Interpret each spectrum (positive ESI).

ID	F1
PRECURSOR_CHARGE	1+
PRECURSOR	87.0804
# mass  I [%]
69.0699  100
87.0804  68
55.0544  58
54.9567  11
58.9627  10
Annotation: C5H11O+; most likely C5H10O as [M+H]+. No structure assigned. Elutes at 18.2 min.
Chance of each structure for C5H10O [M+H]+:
  Methyl isopropyl ketone, CC(=O)C(C)C 30%
  3-Pentanone, CCC(=O)CC 10%
  2-methylbutanal, CCC(C)C=O 9%
  other 51%
Peaks:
  87.0804: C5H11O+ (precursor)
  69.0699: C5H9+ (loss of H2O)
  55.0544: C4H7+ (loss of CH4O)

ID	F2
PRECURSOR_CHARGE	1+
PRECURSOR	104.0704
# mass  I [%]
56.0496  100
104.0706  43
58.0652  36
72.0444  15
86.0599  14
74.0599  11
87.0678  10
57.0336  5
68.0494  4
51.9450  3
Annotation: Ion formula C4H10NO2+; adduct and structure open. Elutes at 18.3 min.
Peaks:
  104.0706: C4H10NO2+ (precursor)
  86.0599: C4H8NO+ (loss of H2O)
  74.0599: C3H8NO+ (loss of CH2O)
  72.0444: C3H6NO+ (loss of CH4O)
  68.0494: C4H6N+ (loss of 2 H2O)
  58.0652: C3H8N+ (loss of CH2O2)
  57.0336: C3H5O+ (loss of CH5NO)
  56.0496: C3H6N+ (loss of CH4O2)

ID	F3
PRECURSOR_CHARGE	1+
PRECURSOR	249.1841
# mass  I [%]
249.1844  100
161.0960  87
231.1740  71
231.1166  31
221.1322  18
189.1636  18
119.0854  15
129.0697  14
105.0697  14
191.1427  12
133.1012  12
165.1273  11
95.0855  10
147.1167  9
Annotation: Ion formula C16H25O2+; adduct and structure open. Elutes at 18.3 min.
Peaks:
  249.1844: C16H25O2+ (precursor)
  231.1740: C16H23O+ (loss of H2O)
  191.1427: C13H19O+ (loss of C3H6O)
  189.1636: C14H21+ (loss of C2H4O2)
  165.1273: C11H17O+ (loss of C5H8O)
  161.0960: C11H13O+ (loss of C5H12O)
  147.1167: C11H15+
  133.1012: C10H13+
  129.0697: C10H9+
  119.0854: C9H11+
  105.0697: C8H9+
  95.0855: C7H11+

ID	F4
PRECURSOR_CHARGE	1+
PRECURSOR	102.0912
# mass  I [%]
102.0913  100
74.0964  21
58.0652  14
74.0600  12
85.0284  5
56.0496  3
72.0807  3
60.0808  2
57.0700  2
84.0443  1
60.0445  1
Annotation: Ion formula C5H12NO+; adduct and structure open. Elutes at 18.4 min.
Peaks:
  102.0913: C5H12NO+ (precursor)
  74.0964: C4H12N+ (loss of CO)
  74.0600: C3H8NO+ (loss of C2H4)
  72.0807: C4H10N+ (loss of CH2O)
  60.0808: C3H10N+ (loss of C2H2O)
  60.0445: C2H6NO+ (loss of C3H6)
  58.0652: C3H8N+ (loss of C2H4O)
  57.0700: C4H9+ (loss of CH3NO)
  56.0496: C3H6N+ (loss of C2H6O)

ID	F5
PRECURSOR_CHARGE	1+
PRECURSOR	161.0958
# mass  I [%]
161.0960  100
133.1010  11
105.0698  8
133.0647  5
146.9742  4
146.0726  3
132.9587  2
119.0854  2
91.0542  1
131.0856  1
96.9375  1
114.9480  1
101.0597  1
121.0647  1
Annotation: Ion formula C11H13O+; adduct and structure open. Elutes at 18.4 min.
Peaks:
  161.0960: C11H13O+ (precursor)
  133.1010: C10H13+ (loss of CO)
  133.0647: C9H9O+ (loss of C2H4)
  131.0856: C10H11+ (loss of CH2O)
  121.0647: C8H9O+ (loss of C3H4)
  119.0854: C9H11+ (loss of C2H2O)
  105.0698: C8H9+ (loss of C3H4O)
  91.0542: C7H7+ (loss of C4H6O)

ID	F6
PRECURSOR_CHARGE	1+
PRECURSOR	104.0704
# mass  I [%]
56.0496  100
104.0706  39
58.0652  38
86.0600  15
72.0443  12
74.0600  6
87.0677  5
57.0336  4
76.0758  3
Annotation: Ion formula C4H10NO2+; adduct and structure open. Elutes at 18.5 min.
Peaks:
  104.0706: C4H10NO2+ (precursor)
  86.0600: C4H8NO+ (loss of H2O)
  74.0600: C3H8NO+ (loss of CH2O)
  72.0443: C3H6NO+ (loss of CH4O)
  58.0652: C3H8N+ (loss of CH2O2)
  56.0496: C3H6N+ (loss of CH4O2)

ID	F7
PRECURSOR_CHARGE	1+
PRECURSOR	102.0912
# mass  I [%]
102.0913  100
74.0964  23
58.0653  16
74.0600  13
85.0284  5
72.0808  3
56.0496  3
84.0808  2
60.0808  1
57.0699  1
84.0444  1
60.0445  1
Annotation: Ion formula C5H12NO+; adduct and structure open. Elutes at 18.5 min.
Peaks:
  102.0913: C5H12NO+ (precursor)
  84.0808: C5H10N+ (loss of H2O)
  74.0964: C4H12N+ (loss of CO)
  74.0600: C3H8NO+ (loss of C2H4)
  72.0808: C4H10N+ (loss of CH2O)
  60.0808: C3H10N+ (loss of C2H2O)
  60.0445: C2H6NO+ (loss of C3H6)
  58.0653: C3H8N+ (loss of C2H4O)
  57.0699: C4H9+ (loss of CH3NO)
  56.0496: C3H6N+ (loss of C2H6O)

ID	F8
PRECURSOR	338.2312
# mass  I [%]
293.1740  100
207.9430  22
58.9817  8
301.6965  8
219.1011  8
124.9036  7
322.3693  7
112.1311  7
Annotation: No confident match or formula. Elutes at 18.7 min.

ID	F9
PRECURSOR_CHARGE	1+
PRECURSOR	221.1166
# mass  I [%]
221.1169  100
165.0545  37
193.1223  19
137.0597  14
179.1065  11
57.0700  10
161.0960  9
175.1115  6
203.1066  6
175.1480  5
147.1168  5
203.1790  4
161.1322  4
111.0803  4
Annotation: Ion formula C13H17O3+; adduct and structure open. Elutes at 18.7 min.
Peaks:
  221.1169: C13H17O3+ (precursor)
  203.1066: C13H15O2+ (loss of H2O)
  193.1223: C12H17O2+ (loss of CO)
  179.1065: C11H15O2+ (loss of C2H2O)
  175.1115: C12H15O+ (loss of CH2O2)
  165.0545: C9H9O3+ (loss of C4H8)
  161.0960: C11H13O+ (loss of C2H4O2)
  147.1168: C11H15+ (loss of C2H2O3)
  137.0597: C8H9O2+ (loss of C5H8O)
  111.0803: C7H11O+
  57.0700: C4H9+

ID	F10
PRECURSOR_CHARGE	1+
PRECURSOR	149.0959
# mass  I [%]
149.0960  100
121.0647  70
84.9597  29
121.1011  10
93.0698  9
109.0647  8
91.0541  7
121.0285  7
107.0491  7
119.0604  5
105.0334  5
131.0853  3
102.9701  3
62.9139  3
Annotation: Ion formula C10H13O+; adduct and structure open. Elutes at 18.7 min.
Peaks:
  149.0960: C10H13O+ (precursor)
  131.0853: C10H11+ (loss of H2O)
  121.1011: C9H13+ (loss of CO)
  121.0647: C8H9O+ (loss of C2H4)
  109.0647: C7H9O+ (loss of C3H4)
  107.0491: C7H7O+ (loss of C3H6)
  105.0334: C7H5O+ (loss of C3H8)
  93.0698: C7H9+ (loss of C3H4O)
  91.0541: C7H7+ (loss of C3H6O)

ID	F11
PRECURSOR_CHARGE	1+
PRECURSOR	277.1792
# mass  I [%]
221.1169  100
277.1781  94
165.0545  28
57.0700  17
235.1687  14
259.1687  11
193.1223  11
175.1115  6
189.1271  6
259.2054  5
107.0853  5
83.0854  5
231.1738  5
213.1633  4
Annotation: C17H25O3+; most likely C17H24O3 as [M+H]+. No structure assigned. Elutes at 18.7 min.
Peaks:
  277.1781: C17H25O3+ (precursor)
  259.1687: C17H23O2+ (loss of H2O)
  235.1687: C15H23O2+ (loss of C2H2O)
  231.1738: C16H23O+ (loss of CH2O2)
  221.1169: C13H17O3+ (loss of C4H8)
  213.1633: C16H21+ (loss of CH2O2 + H2O)
  193.1223: C12H17O2+ (loss of C5H8O)
  189.1271: C13H17O+ (loss of C4H8O2)
  175.1115: C12H15O+
  165.0545: C9H9O3+
  107.0853: C8H11+
  83.0854: C6H11+
  57.0700: C4H9+

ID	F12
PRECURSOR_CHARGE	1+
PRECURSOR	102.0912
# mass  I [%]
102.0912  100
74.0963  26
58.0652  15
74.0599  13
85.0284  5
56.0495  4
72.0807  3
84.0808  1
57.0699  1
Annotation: Ion formula C5H12NO+; adduct and structure open. Elutes at 18.7 min.
Peaks:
  102.0912: C5H12NO+ (precursor)
  84.0808: C5H10N+ (loss of H2O)
  74.0963: C4H12N+ (loss of CO)
  74.0599: C3H8NO+ (loss of C2H4)
  72.0807: C4H10N+ (loss of CH2O)
  58.0652: C3H8N+ (loss of C2H4O)
  57.0699: C4H9+ (loss of CH3NO)
  56.0495: C3H6N+ (loss of C2H6O)

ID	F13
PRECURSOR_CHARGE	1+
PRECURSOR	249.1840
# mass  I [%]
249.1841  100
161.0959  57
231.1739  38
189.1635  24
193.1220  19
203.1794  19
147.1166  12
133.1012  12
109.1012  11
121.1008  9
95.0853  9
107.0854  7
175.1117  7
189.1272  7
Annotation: Ion formula C16H25O2+; adduct and structure open. Elutes at 18.7 min.
Peaks:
  249.1841: C16H25O2+ (precursor)
  231.1739: C16H23O+ (loss of H2O)
  203.1794: C15H23+ (loss of CH2O2)
  193.1220: C12H17O2+ (loss of C4H8)
  189.1635: C14H21+ (loss of C2H4O2)
  189.1272: C13H17O+ (loss of C3H8O)
  175.1117: C12H15O+ (loss of C4H10O)
  161.0959: C11H13O+ (loss of C5H12O)
  147.1166: C11H15+
  133.1012: C10H13+
  121.1008: C9H13+
  109.1012: C8H13+
  107.0854: C8H11+
  95.0853: C7H11+

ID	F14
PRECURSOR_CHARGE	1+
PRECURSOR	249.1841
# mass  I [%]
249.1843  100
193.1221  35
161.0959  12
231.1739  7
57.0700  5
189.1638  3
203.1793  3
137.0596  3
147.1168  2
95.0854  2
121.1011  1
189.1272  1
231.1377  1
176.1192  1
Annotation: C16H25O2+; most likely C16H24O2 as [M+H]+. No structure assigned. Elutes at 18.9 min.
Peaks:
  249.1843: C16H25O2+ (precursor)
  231.1739: C16H23O+ (loss of H2O)
  203.1793: C15H23+ (loss of CH2O2)
  193.1221: C12H17O2+ (loss of C4H8)
  189.1638: C14H21+ (loss of C2H4O2)
  161.0959: C11H13O+ (loss of C5H12O)
  147.1168: C11H15+
  137.0596: C8H9O2+
  121.1011: C9H13+
  95.0854: C7H11+
  57.0700: C4H9+

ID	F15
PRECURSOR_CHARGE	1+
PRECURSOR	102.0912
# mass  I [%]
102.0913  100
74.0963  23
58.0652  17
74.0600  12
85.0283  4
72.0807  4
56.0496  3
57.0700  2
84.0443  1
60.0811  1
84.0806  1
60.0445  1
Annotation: Ion formula C5H12NO+; adduct and structure open. Elutes at 18.9 min.
Peaks:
  102.0913: C5H12NO+ (precursor)
  84.0806: C5H10N+ (loss of H2O)
  74.0963: C4H12N+ (loss of CO)
  74.0600: C3H8NO+ (loss of C2H4)
  72.0807: C4H10N+ (loss of CH2O)
  60.0811: C3H10N+ (loss of C2H2O)
  58.0652: C3H8N+ (loss of C2H4O)
  57.0700: C4H9+ (loss of CH3NO)
  56.0496: C3H6N+ (loss of C2H6O)

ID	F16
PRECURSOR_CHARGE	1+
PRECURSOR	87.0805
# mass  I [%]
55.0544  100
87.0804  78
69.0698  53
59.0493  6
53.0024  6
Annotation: C5H11O+; most likely C5H10O as [M+H]+. No structure assigned. Class: Organooxygen compounds. Elutes at 18.9 min.
Chance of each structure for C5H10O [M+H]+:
  Pentanal, CCCCC=O 6%
  2-Pentanone, CCCC(C)=O 5%
  Isovaleraldehyde, CC(C)CC=O 5%
  other 84%
Peaks:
  87.0804: C5H11O+ (precursor)
  69.0698: C5H9+ (loss of H2O)
  59.0493: C3H7O+ (loss of C2H4)
  55.0544: C4H7+ (loss of CH4O)

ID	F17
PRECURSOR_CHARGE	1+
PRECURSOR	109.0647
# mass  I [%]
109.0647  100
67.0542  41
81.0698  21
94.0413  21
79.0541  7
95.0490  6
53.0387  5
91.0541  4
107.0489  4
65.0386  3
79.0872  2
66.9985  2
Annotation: C7H9O+; most likely C7H8O as [M+H]+. No structure assigned. Elutes at 19.0 min.
Peaks:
  109.0647: C7H9O+ (precursor)
  95.0490: C6H7O+ (loss of CH2)
  91.0541: C7H7+ (loss of H2O)
  81.0698: C6H9+ (loss of CO)
  79.0541: C6H7+ (loss of CH2O)
  67.0542: C5H7+ (loss of C2H2O)
  65.0386: C5H5+ (loss of C2H4O)
  53.0387: C4H5+ (loss of C3H4O)

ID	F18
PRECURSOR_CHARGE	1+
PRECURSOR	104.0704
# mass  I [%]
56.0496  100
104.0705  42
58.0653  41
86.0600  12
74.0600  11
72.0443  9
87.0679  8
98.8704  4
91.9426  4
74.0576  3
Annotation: Ion formula C4H10NO2+; adduct and structure open. Elutes at 19.0 min.
Peaks:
  104.0705: C4H10NO2+ (precursor)
  86.0600: C4H8NO+ (loss of H2O)
  74.0600: C3H8NO+ (loss of CH2O)
  72.0443: C3H6NO+ (loss of CH4O)
  58.0653: C3H8N+ (loss of CH2O2)
  56.0496: C3H6N+ (loss of CH4O2)

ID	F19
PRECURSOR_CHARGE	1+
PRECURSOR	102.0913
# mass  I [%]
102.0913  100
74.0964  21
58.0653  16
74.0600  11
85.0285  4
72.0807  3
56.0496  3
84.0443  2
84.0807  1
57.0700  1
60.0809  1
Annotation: Ion formula C5H12NO+; adduct and structure open. Elutes at 19.1 min.
Peaks:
  102.0913: C5H12NO+ (precursor)
  84.0807: C5H10N+ (loss of H2O)
  74.0964: C4H12N+ (loss of CO)
  74.0600: C3H8NO+ (loss of C2H4)
  72.0807: C4H10N+ (loss of CH2O)
  60.0809: C3H10N+ (loss of C2H2O)
  58.0653: C3H8N+ (loss of C2H4O)
  57.0700: C4H9+ (loss of CH3NO)
  56.0496: C3H6N+ (loss of C2H6O)

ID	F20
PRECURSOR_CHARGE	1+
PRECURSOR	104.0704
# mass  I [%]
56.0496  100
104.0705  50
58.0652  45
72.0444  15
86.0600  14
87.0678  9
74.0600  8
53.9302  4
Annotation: Ion formula C4H10NO2+; adduct and structure open. Elutes at 19.2 min.
Peaks:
  104.0705: C4H10NO2+ (precursor)
  86.0600: C4H8NO+ (loss of H2O)
  74.0600: C3H8NO+ (loss of CH2O)
  72.0444: C3H6NO+ (loss of CH4O)
  58.0652: C3H8N+ (loss of CH2O2)
  56.0496: C3H6N+ (loss of CH4O2)

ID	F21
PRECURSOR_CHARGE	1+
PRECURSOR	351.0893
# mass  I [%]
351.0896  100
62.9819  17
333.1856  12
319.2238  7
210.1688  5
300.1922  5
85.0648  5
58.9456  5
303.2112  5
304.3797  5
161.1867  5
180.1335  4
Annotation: No confident match or formula. Elutes at 19.2 min.

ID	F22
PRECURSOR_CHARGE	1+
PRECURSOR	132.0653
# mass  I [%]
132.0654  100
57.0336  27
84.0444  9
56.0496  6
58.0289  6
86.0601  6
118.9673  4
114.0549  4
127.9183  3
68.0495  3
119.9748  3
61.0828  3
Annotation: Ion formula C5H10NO3+; adduct and structure open. Elutes at 19.2 min.
Chance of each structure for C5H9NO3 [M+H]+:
  [2-(hydroxymethyl)-4,5-dihydro-1,3-oxazol-4-yl]methanol, OCC1=NC(CO)CO1 12%
  2-(hydroxymethyl)-3,4-dihydro-2H-pyrrole-3,4-diol, OCC1N=CC(O)C1O 10%
  [4-(hydroxymethyl)-5H-1,3-oxazol-4-yl]methanol, OCC1(CO)COC=N1 5%
  other 73%
Peaks:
  132.0654: C5H10NO3+ (precursor)
  114.0549: C5H8NO2+ (loss of H2O)
  86.0601: C4H8NO+ (loss of CH2O2)
  84.0444: C4H6NO+ (loss of CH4O2)
  68.0495: C4H6N+ (loss of CH2O2 + H2O)
  58.0289: C2H4NO+ (loss of C3H6O2)
  57.0336: C3H5O+ (loss of C2H5NO2)
  56.0496: C3H6N+ (loss of C2H4O3)

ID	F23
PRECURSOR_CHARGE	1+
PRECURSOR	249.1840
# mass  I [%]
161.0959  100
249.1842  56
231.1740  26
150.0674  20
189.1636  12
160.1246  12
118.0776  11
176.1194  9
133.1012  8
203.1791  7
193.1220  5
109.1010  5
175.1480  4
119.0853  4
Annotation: Ion formula C16H25O2+; adduct and structure open. Elutes at 19.2 min.
Peaks:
  249.1842: C16H25O2+ (precursor)
  231.1740: C16H23O+ (loss of H2O)
  203.1791: C15H23+ (loss of CH2O2)
  193.1220: C12H17O2+ (loss of C4H8)
  189.1636: C14H21+ (loss of C2H4O2)
  175.1480: C13H19+ (loss of C3H6O2)
  161.0959: C11H13O+ (loss of C5H12O)
  133.1012: C10H13+
  119.0853: C9H11+
  109.1010: C8H13+

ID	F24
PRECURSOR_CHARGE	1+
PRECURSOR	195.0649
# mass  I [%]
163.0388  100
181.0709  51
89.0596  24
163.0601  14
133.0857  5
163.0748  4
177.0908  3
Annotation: C10H11O4+; most likely C10H10O4 as [M+H]+. No structure assigned. Class: Benzene and substituted derivatives. Elutes at 19.3 min.
Chance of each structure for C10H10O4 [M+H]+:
  Dimethyl phthalate, COC(=O)c1ccccc1C(=O)OC 30%
  other 70%
Peaks:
  163.0388: C9H7O3+ (loss of CH4O)

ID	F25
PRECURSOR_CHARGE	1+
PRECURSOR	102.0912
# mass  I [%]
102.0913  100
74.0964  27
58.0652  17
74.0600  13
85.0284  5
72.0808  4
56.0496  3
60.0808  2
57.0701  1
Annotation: Ion formula C5H12NO+; adduct and structure open. Elutes at 19.3 min.
Peaks:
  102.0913: C5H12NO+ (precursor)
  74.0964: C4H12N+ (loss of CO)
  74.0600: C3H8NO+ (loss of C2H4)
  72.0808: C4H10N+ (loss of CH2O)
  60.0808: C3H10N+ (loss of C2H2O)
  58.0652: C3H8N+ (loss of C2H4O)
  57.0701: C4H9+ (loss of CH3NO)
  56.0496: C3H6N+ (loss of C2H6O)

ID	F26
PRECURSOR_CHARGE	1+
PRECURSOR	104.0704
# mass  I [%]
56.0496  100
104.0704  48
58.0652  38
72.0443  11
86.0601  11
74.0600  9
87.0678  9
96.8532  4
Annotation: Ion formula C4H10NO2+; adduct and structure open. Elutes at 19.4 min.
Peaks:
  104.0704: C4H10NO2+ (precursor)
  86.0601: C4H8NO+ (loss of H2O)
  74.0600: C3H8NO+ (loss of CH2O)
  72.0443: C3H6NO+ (loss of CH4O)
  58.0652: C3H8N+ (loss of CH2O2)
  56.0496: C3H6N+ (loss of CH4O2)

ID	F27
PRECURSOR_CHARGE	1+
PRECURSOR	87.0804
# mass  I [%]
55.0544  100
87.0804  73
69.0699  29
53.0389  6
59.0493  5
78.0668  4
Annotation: C5H11O+; most likely C5H10O as [M+H]+. No structure assigned. Class: Organooxygen compounds. Elutes at 19.5 min.
Chance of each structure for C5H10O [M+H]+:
  Pentanal, CCCCC=O 6%
  2-Pentanone, CCCC(C)=O 5%
  Isovaleraldehyde, CC(C)CC=O 5%
  other 84%
Peaks:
  87.0804: C5H11O+ (precursor)
  69.0699: C5H9+ (loss of H2O)
  59.0493: C3H7O+ (loss of C2H4)
  55.0544: C4H7+ (loss of CH4O)
  53.0389: C4H5+ (loss of CH6O)

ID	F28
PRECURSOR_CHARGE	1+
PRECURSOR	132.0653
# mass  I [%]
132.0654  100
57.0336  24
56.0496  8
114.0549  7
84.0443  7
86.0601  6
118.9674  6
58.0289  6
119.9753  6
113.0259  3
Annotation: Ion formula C5H10NO3+; adduct and structure open. Elutes at 19.5 min.
Chance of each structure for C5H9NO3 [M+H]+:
  [2-(hydroxymethyl)-4,5-dihydro-1,3-oxazol-4-yl]methanol, OCC1=NC(CO)CO1 12%
  2-(hydroxymethyl)-3,4-dihydro-2H-pyrrole-3,4-diol, OCC1N=CC(O)C1O 10%
  [4-(hydroxymethyl)-5H-1,3-oxazol-4-yl]methanol, OCC1(CO)COC=N1 5%
  other 73%
Peaks:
  132.0654: C5H10NO3+ (precursor)
  114.0549: C5H8NO2+ (loss of H2O)
  86.0601: C4H8NO+ (loss of CH2O2)
  84.0443: C4H6NO+ (loss of CH4O2)
  58.0289: C2H4NO+ (loss of C3H6O2)
  57.0336: C3H5O+ (loss of C2H5NO2)
  56.0496: C3H6N+ (loss of C2H4O3)

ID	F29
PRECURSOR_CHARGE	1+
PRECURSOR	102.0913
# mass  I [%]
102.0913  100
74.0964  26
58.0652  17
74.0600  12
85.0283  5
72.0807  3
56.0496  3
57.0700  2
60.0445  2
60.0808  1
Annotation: Ion formula C5H12NO+; adduct and structure open. Elutes at 19.5 min.
Peaks:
  102.0913: C5H12NO+ (precursor)
  74.0964: C4H12N+ (loss of CO)
  74.0600: C3H8NO+ (loss of C2H4)
  72.0807: C4H10N+ (loss of CH2O)
  60.0808: C3H10N+ (loss of C2H2O)
  60.0445: C2H6NO+ (loss of C3H6)
  58.0652: C3H8N+ (loss of C2H4O)
  57.0700: C4H9+ (loss of CH3NO)
  56.0496: C3H6N+ (loss of C2H6O)

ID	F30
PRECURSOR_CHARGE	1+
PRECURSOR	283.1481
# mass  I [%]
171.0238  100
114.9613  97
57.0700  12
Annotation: C12H28O3PS+; most likely C12H27O3PS as [M+H]+. No structure assigned. Elutes at 19.5 min.
Chance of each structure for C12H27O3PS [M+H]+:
  CCCCOP(=S)(OCCCC)OCCCC 12%
  1-[butoxy(butylsulfanyl)phosphoryl]oxybutane, CCCCOP(=O)(OCCCC)SCCCC 10%
  CC(C)COP(=O)(OCC(C)C)SCC(C)C 5%
  other 73%
Peaks:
  171.0238: C4H12O3PS+
  114.9613: H4O3PS+
  57.0700: C4H9+

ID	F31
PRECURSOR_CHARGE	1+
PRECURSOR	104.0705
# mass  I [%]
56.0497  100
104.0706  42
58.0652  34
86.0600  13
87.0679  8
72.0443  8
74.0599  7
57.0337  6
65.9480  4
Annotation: Ion formula C4H10NO2+; adduct and structure open. Elutes at 19.6 min.
Peaks:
  104.0706: C4H10NO2+ (precursor)
  86.0600: C4H8NO+ (loss of H2O)
  74.0599: C3H8NO+ (loss of CH2O)
  72.0443: C3H6NO+ (loss of CH4O)
  58.0652: C3H8N+ (loss of CH2O2)
  57.0337: C3H5O+ (loss of CH5NO)
  56.0497: C3H6N+ (loss of CH4O2)

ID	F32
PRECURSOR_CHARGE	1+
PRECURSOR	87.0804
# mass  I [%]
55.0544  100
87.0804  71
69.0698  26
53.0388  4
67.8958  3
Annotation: C5H11O+; most likely C5H10O as [M+H]+. No structure assigned. Class: Organooxygen compounds. Elutes at 19.6 min.
Chance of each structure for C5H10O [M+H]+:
  Pentanal, CCCCC=O 6%
  2-Pentanone, CCCC(C)=O 5%
  Isovaleraldehyde, CC(C)CC=O 5%
  other 84%
Peaks:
  87.0804: C5H11O+ (precursor)
  69.0698: C5H9+ (loss of H2O)
  55.0544: C4H7+ (loss of CH4O)
  53.0388: C4H5+ (loss of CH6O)

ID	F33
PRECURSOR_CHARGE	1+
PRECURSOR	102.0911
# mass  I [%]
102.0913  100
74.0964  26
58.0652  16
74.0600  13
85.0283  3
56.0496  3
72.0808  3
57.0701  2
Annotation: Ion formula C5H12NO+; adduct and structure open. Elutes at 19.7 min.
Peaks:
  102.0913: C5H12NO+ (precursor)
  74.0964: C4H12N+ (loss of CO)
  74.0600: C3H8NO+ (loss of C2H4)
  72.0808: C4H10N+ (loss of CH2O)
  58.0652: C3H8N+ (loss of C2H4O)
  57.0701: C4H9+ (loss of CH3NO)
  56.0496: C3H6N+ (loss of C2H6O)

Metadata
MS platform: Q Exactive HF
Setting: river, Luxembourg monitoring
Method: LC-HRMS Q Exactive HF, positive mode
Extract: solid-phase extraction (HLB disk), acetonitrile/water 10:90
Material: river surface water
Data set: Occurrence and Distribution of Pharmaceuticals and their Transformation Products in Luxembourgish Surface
